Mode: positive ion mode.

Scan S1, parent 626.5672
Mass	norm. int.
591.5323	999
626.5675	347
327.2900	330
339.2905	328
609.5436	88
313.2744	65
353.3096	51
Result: Lipid: DG 17:0_18:1 (C38H72O5, [M+NH4]+). RT = 8.2 min

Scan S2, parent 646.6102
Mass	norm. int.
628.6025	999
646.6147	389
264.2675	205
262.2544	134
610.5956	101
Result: C42H80NO3+; most likely C42H79NO3 as [M+H]+. No structure assigned. RT = 8.2 min

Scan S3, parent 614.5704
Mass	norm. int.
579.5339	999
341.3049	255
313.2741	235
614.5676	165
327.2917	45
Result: diacylglycerol; DG 16:0_18:0; C37H72O5; [M+NH4]+. RT = 8.5 min

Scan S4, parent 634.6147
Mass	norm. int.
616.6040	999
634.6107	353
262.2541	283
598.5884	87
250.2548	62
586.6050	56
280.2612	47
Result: C41H80NO3+; most likely C41H79NO3 as [M+H]+. No structure assigned. RT = 8.5 min

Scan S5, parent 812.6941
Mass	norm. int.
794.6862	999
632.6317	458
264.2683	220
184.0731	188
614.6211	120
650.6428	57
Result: C48H94NO8+; most likely C48H93NO8 as [M+H]+. No structure assigned. RT = 8.5 min

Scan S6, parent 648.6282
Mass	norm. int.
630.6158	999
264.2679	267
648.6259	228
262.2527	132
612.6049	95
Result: C42H82NO3+; most likely C42H81NO3 as [M+H]+. No structure assigned. RT = 8.6 min

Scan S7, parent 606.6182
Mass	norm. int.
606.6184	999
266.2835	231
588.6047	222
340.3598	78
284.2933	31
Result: Ion formula C40H80NO2+; adduct and structure open. RT = 8.7 min.
Structure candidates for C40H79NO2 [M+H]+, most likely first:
N-[(E,2S,3R)-3-hydroxyoctadec-4-en-2-yl]docosanamide, CCCCCCCCCCCCCC=CC(O)C(C)NC(=O)CCCCCCCCCCCCCCCCCCCCC, p=43%
CCCCCCCCCCCCCC=CC(O)CCNC(=O)CCCCCCCCCCCCCCCCCCCCC (in silico), p=3%
CCCCCCCCCCCCCC=CCC(CO)NC(=O)CCCCCCCCCCCCCCCCCCCCC (in silico), p=3%
something else, p=51%

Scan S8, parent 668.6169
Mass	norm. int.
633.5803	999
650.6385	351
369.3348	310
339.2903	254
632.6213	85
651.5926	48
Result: diacylglycerol; DG 18:1_20:0; C41H78O5; [M+NH4]+. RT = 8.7 min

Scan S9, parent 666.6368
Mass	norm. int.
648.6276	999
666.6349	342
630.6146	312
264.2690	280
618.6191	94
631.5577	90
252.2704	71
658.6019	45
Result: [M+H]+ of Cer 42:1;O3, C42H83NO4. RT = 8.8 min

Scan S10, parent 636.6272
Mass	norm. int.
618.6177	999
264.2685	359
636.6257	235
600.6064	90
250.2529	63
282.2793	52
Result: Level 3: Cer 18:1;O2/23:0 | C41H81NO3 | [M+H]+. RT = 8.8 min

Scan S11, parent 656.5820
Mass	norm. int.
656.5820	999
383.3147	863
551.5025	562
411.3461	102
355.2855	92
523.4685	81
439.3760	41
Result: Lipid: TG 36:0 (C39H74O6, [M+NH4]+). RT = 8.8 min

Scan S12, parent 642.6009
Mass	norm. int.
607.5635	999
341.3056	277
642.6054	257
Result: [M+NH4]+ of DG 18:0_18:0, C39H76O5 (rule-based lipid annotation). RT = 8.9 min

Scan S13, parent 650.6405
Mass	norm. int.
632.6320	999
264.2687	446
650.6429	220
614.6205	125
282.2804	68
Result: Head-group and chain ions give ceramide: Cer 18:1;O2/24:0, C42H83NO3, [M+H]+. RT = 8.9 min

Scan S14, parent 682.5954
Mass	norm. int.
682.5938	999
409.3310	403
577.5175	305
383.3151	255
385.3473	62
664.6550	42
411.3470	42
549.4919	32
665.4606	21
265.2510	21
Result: [M+NH4]+ of TG 38:1, C41H76O6 (rule-based lipid annotation). RT = 8.9 min

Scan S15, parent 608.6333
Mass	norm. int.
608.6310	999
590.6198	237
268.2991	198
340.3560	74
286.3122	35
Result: C40H82NO2+; most likely C40H81NO2 as [M+H]+. No structure assigned. RT = 9.0 min.
Structure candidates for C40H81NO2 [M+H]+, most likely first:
N-[(2S,3R)-3-hydroxyoctadecan-2-yl]docosanamide, CCCCCCCCCCCCCCCCCCCCCC(=O)NC(C)C(O)CCCCCCCCCCCCCCC, p=30%
CCCCCCCCCCCCCCCCCCCCCC(=O)NC(CO)CCCCCCCCCCCCCCCC (in silico), p=5%
something else, p=65%

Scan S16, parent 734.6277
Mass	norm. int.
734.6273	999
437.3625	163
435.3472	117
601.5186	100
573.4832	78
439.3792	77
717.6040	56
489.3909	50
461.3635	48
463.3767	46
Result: Level 3: TG 42:3 | C45H80O6 | [M+NH4]+. RT = 9.1 min

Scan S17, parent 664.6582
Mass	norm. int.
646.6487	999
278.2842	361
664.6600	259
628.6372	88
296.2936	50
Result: C43H86NO3+; most likely C43H85NO3 as [M+H]+. No structure assigned. RT = 9.1 min

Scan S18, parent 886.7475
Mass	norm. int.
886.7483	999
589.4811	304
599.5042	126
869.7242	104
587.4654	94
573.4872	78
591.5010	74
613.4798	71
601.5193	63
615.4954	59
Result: Ion formula probably C55H100NO7+. RT = 9.2 min

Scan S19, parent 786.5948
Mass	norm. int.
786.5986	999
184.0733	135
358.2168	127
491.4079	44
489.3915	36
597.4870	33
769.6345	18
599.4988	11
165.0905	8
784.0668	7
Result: Fragments are those of a phosphatidylcholine. Mass fits PC 36:2, C44H84NO8P, as [M+H]+. RT = 9.2 min

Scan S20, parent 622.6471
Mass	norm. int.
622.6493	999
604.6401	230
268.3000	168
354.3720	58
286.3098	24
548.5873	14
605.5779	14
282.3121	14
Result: C41H84NO2+; most likely C41H83NO2 as [M+H]+. No structure assigned. RT = 9.2 min.
Structure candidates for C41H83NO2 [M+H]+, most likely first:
CCCCCCCCCCCCCCCCCCCCCCC(=O)NC(C)C(O)CCCCCCCCCCCCCCC (in silico), p=19%
something else, p=81%

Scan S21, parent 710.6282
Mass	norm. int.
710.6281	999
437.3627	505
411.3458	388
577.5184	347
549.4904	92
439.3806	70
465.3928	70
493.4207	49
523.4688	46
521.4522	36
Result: [M+NH4]+ of TG 40:1, C43H80O6 (rule-based lipid annotation). RT = 9.3 min

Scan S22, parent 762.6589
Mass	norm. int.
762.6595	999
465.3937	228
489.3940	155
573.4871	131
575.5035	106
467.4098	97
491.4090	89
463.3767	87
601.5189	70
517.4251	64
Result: Ion formula C47H88NO6+; adduct and structure open. RT = 9.4 min

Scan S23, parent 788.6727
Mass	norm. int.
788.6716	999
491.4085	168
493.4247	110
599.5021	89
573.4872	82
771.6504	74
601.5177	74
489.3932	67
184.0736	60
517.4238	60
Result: triacylglycerol; TG 46:4; C49H86O6; [M+NH4]+. RT = 9.5 min

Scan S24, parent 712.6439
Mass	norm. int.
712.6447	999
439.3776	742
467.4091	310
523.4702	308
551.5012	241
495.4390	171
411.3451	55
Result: triacylglycerol; TG 40:0; C43H82O6; [M+NH4]+. RT = 9.5 min

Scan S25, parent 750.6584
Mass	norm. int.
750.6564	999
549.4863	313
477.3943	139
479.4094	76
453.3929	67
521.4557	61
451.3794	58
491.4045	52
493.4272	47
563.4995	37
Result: triacylglycerol; TG 43:2; C46H84O6; [M+NH4]+. RT = 9.5 min

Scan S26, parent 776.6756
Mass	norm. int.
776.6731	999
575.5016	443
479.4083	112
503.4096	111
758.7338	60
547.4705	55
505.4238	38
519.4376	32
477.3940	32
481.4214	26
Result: Lipid: TG 45:3 (C48H86O6, [M+NH4]+). Only the total of carbons and double bonds is known. RT = 9.6 min

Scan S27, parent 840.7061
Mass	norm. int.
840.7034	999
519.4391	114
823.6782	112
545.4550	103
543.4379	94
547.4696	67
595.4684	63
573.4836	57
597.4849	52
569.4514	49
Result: [M+NH4]+ of TG 50:6, C53H90O6 (rule-based lipid annotation). RT = 9.7 min

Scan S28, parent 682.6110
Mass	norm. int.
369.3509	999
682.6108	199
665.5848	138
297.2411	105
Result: [M+NH4]+ of CE 18:2;O, C45H76O3. RT = 9.7 min

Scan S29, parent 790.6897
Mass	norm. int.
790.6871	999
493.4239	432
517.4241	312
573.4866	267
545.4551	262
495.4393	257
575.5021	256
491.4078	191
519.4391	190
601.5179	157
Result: [M+NH4]+ of TG 46:3, C49H88O6 (rule-based lipid annotation). RT = 9.7 min

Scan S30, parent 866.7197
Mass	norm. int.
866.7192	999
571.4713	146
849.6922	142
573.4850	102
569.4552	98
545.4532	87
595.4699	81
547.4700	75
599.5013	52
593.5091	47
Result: [M+NH4]+ of TG 52:7, C55H92O6 (rule-based lipid annotation). RT = 9.7 min

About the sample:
Organism or sample type: Homo sapiens
Clinical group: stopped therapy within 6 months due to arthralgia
Time: baseline
Treatment: before aromatase inhibitor therapy
Method: positive mode
Material: serum
Data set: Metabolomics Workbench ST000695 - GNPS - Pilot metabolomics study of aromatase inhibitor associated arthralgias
